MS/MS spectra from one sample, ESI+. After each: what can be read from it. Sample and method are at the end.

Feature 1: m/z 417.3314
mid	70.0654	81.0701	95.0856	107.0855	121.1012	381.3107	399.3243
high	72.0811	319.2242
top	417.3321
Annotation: Composition C22H45N2O5+; not identified further. Retention time: 3.2 min.
Peak assignments: m/z 417.3321 C22H45N2O5+ (precursor) | m/z 381.3107 C22H41N2O3+ loss of 2 H2O | m/z 319.2242 C15H31N2O5+ loss of C7H14 | m/z 107.0855 C8H11+ | m/z 95.0856 C7H11+ | m/z 81.0701 C6H9+ | m/z 72.0811 C4H10N+ | m/z 70.0654 C4H8N+

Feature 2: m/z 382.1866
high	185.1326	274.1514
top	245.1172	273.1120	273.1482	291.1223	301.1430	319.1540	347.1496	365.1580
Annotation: Likely formula C19H24O7 ([M+NH4]+, ion C19H28NO7+). Retention time: 3.3 min.
Peak assignments: m/z 365.1580 C19H25O7+ loss of NH3 | m/z 347.1496 C19H23O6+ loss of H2O + NH3 | m/z 319.1540 C18H23O5+ loss of CH5NO2 | m/z 301.1430 C18H21O4+ loss of CH7NO3 | m/z 291.1223 C16H19O5+ loss of C3H9NO2 | m/z 273.1482 C17H21O3+ | m/z 273.1120 C16H17O4+ | m/z 245.1172 C15H17O3+ | m/z 185.1326 C14H17+

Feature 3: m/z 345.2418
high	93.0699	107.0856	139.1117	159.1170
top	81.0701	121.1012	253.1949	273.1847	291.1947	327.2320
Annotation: Ion formula probably C22H33O3+. Retention time: 3.5 min.
Peak assignments: m/z 327.2320 C22H31O2+ loss of H2O | m/z 291.1947 C18H27O3+ loss of C4H6 | m/z 273.1847 C18H25O2+ loss of C4H8O | m/z 253.1949 C19H25+ loss of C3H8O3 | m/z 159.1170 C12H15+ | m/z 139.1117 C9H15O+ | m/z 107.0856 C8H11+ | m/z 93.0699 C7H9+ | m/z 81.0701 C6H9+

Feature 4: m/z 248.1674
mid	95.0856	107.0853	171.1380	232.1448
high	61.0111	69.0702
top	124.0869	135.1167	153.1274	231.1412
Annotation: Composition C12H26NO2S+; not identified further. Another ion of the same compound would help confirm this. Retention time: 3.5 min.
Peak assignments: m/z 231.1412 C12H23O2S+ loss of NH3 | m/z 171.1380 C10H19O2+ loss of C2H7NS | m/z 153.1274 C10H17O+ loss of C2H9NOS | m/z 135.1167 C10H15+ | m/z 107.0853 C8H11+ | m/z 95.0856 C7H11+ | m/z 69.0702 C5H9+ | m/z 61.0111 C2H5S+

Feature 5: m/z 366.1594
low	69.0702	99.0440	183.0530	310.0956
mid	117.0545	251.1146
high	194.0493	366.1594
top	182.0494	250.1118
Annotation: Likely formula C16H23N5O3S ([M+H]+, ion C16H24N5O3S+). Retention time: 3.8 min.
Peak assignments: m/z 366.1594 C16H24N5O3S+ (precursor) | m/z 250.1118 C11H16N5S+ | m/z 194.0493 C7H8N5S+ | m/z 182.0494 C6H8N5S+ | m/z 117.0545 C5H9O3+
Structure candidates for C16H23N5O3S [M+H]+, most likely first: CSc1nc(NCC=C(C)C)c2ncn(C3CC(O)C(CO)O3)c2n1 (in silico) (0.19) | other (0.81)

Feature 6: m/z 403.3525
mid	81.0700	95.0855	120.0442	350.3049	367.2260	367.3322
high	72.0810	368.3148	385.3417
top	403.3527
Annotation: Likely formula C22H46N2O4 ([M+H]+, ion C22H47N2O4+). Class: Fatty Acyls. Retention time: 3.9 min.
Peak assignments: m/z 403.3527 C22H47N2O4+ (precursor) | m/z 385.3417 C22H45N2O3+ loss of H2O | m/z 368.3148 C22H42NO3+ loss of H2O + NH3 | m/z 367.3322 C22H43N2O2+ loss of 2 H2O | m/z 350.3049 C22H40NO2+ loss of 2 H2O + NH3 | m/z 120.0442 C7H6NO+ | m/z 95.0855 C7H11+ | m/z 81.0700 C6H9+ | m/z 72.0810 C4H10N+

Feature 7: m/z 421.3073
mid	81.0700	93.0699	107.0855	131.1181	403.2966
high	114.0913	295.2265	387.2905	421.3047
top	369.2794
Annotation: Composition C27H42NaO2+; not identified further. Another ion of the same compound would help confirm this. Retention time: 3.9 min.
Peak assignments: m/z 421.3047 C27H42NaO2+ (precursor) | m/z 403.2966 C27H40NaO+ loss of H2O | m/z 369.2794 C25H37O2+ loss of C2H5Na | m/z 107.0855 C8H11+ | m/z 93.0699 C7H9+ | m/z 81.0700 C6H9+

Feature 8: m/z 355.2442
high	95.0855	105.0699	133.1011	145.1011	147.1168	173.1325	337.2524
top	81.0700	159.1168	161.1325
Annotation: Formula only (level 4): C18H36O5, [M+Na]+. Retention time: 4.0 min.
Peak assignments: m/z 173.1325 C13H17+ | m/z 161.1325 C12H17+ | m/z 159.1168 C12H15+ | m/z 147.1168 C11H15+ | m/z 145.1011 C11H13+ | m/z 133.1011 C10H13+ | m/z 105.0699 C8H9+ | m/z 95.0855 C7H11+ | m/z 81.0700 C6H9+

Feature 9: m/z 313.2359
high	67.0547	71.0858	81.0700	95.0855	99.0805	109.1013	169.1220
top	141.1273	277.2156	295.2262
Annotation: Level 3: related to the [M+H-H2O]+ ion of 8-hydroxy-8-(3-octyloxiran-2-yl)octanoic acid, CCCCCCCCC1OC1C(O)CCCCCCC(=O)O, with +O (+15.9949 Da). 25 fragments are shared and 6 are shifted. That gives C18H33O4+. The formula is firmer than the structure. Retention time: 4.2 min.
Peak assignments: m/z 295.2262 C18H31O3+ loss of H2O | m/z 277.2156 C18H29O2+ loss of 2 H2O | m/z 141.1273 C9H17O+ | m/z 109.1013 C8H13+ | m/z 99.0805 C6H11O+ | m/z 95.0855 C7H11+ | m/z 81.0700 C6H9+ | m/z 71.0858 C5H11+ | m/z 67.0547 C5H7+

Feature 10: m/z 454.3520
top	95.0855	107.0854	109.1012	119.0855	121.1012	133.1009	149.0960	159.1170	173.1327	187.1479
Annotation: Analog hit: a known compound | CCC1C(O)C2C(CC(O)C3(C)C(C(C)CC(C)C(=O)O)CCC23)C2(C)CCC(O)CC12 | [M+NH4]+ | delta -14.0157 | -CH2. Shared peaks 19, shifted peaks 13. Likely C26H44O5, observed as [M+NH4]+. The scaffold is a hypothesis. Retention time: 4.3 min.
Peak assignments: m/z 187.1479 C14H19+ | m/z 173.1327 C13H17+ | m/z 159.1170 C12H15+ | m/z 133.1009 C10H13+ | m/z 119.0855 C9H11+ | m/z 109.1012 C8H13+ | m/z 107.0854 C8H11+ | m/z 95.0855 C7H11+

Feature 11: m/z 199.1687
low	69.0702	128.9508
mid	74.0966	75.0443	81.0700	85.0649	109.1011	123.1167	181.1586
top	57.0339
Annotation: Composition C12H23O2+; not identified further. Retention time: 4.4 min.
Peak assignments: m/z 181.1586 C12H21O+ loss of H2O | m/z 123.1167 C9H15+ loss of C3H8O2 | m/z 109.1011 C8H13+ loss of C4H10O2 | m/z 85.0649 C5H9O+ | m/z 81.0700 C6H9+ | m/z 75.0443 C3H7O2+ | m/z 69.0702 C5H9+ | m/z 57.0339 C3H5O+

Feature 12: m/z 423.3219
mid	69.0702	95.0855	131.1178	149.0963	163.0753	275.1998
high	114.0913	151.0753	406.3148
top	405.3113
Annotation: Composition C24H43N2O4+; not identified further. Retention time: 4.9 min.
Peak assignments: m/z 405.3113 C24H41N2O3+ loss of H2O | m/z 275.1998 C18H27O2+ | m/z 163.0753 C10H11O2+ | m/z 151.0753 C9H11O2+ | m/z 149.0963 C10H13O+ | m/z 131.1178 C6H15N2O+ | m/z 114.0913 C6H12NO+ | m/z 95.0855 C7H11+ | m/z 69.0702 C5H9+

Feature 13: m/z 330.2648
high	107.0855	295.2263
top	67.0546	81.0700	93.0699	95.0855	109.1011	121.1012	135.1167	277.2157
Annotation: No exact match. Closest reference: Protolichesterinic acid, C=C1C(=O)OC(CCCCCCCCCCCCC)C1C(=O)O ([M+NH4]+ 342.2639), shifted by -12.0000 (-C). (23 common, 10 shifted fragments) So [M+NH4]+ of C18H32O4. The link is tentative. Retention time: 4.9 min.
Peak assignments: m/z 295.2263 C18H31O3+ loss of H2O + NH3 | m/z 277.2157 C18H29O2+ loss of 2 H2O + NH3 | m/z 135.1167 C10H15+ | m/z 109.1011 C8H13+ | m/z 107.0855 C8H11+ | m/z 95.0855 C7H11+ | m/z 93.0699 C7H9+ | m/z 81.0700 C6H9+ | m/z 67.0546 C5H7+

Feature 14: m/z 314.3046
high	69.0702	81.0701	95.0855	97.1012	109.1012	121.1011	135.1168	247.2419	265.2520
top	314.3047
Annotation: Likely formula C19H36O2 ([M+NH4]+, ion C19H40NO2+). Retention time: 4.9 min.
Peak assignments: m/z 314.3047 C19H40NO2+ (precursor) | m/z 265.2520 C18H33O+ loss of CH7NO | m/z 247.2419 C18H31+ loss of CH9NO2 | m/z 135.1168 C10H15+ | m/z 109.1012 C8H13+ | m/z 97.1012 C7H13+ | m/z 95.0855 C7H11+ | m/z 81.0701 C6H9+ | m/z 69.0702 C5H9+

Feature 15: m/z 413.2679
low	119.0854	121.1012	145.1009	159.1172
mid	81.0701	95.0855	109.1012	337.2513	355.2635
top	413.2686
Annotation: Composition C24H38NaO4+; not identified further. Class: Steroids and steroid derivatives. Retention time: 5.0 min.
Peak assignments: m/z 413.2686 C24H38NaO4+ (precursor) | m/z 355.2635 C24H35O2+ loss of H3NaO2 | m/z 159.1172 C12H15+ | m/z 145.1009 C11H13+ | m/z 119.0854 C9H11+ | m/z 109.1012 C8H13+ | m/z 95.0855 C7H11+ | m/z 81.0701 C6H9+

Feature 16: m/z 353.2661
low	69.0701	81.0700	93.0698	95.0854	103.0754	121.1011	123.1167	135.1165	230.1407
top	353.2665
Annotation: Likely formula C19H38O4 ([M+Na]+, ion C19H38NaO4+). Class: Fatty Acyls. Another ion of the same compound would help confirm this. Retention time: 5.1 min.
Peak assignments: m/z 353.2665 C19H38NaO4+ (precursor) | m/z 135.1165 C10H15+ | m/z 123.1167 C9H15+ | m/z 103.0754 C5H11O2+ | m/z 95.0854 C7H11+ | m/z 93.0698 C7H9+ | m/z 81.0700 C6H9+ | m/z 69.0701 C5H9+

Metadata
Organism: Mus musculus
Mass spectrometer: Q Exactive
Study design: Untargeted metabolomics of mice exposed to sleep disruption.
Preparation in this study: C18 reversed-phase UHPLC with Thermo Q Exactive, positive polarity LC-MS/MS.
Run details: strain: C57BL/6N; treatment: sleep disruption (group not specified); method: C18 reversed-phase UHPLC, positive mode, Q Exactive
Title: ONR MouseStudy
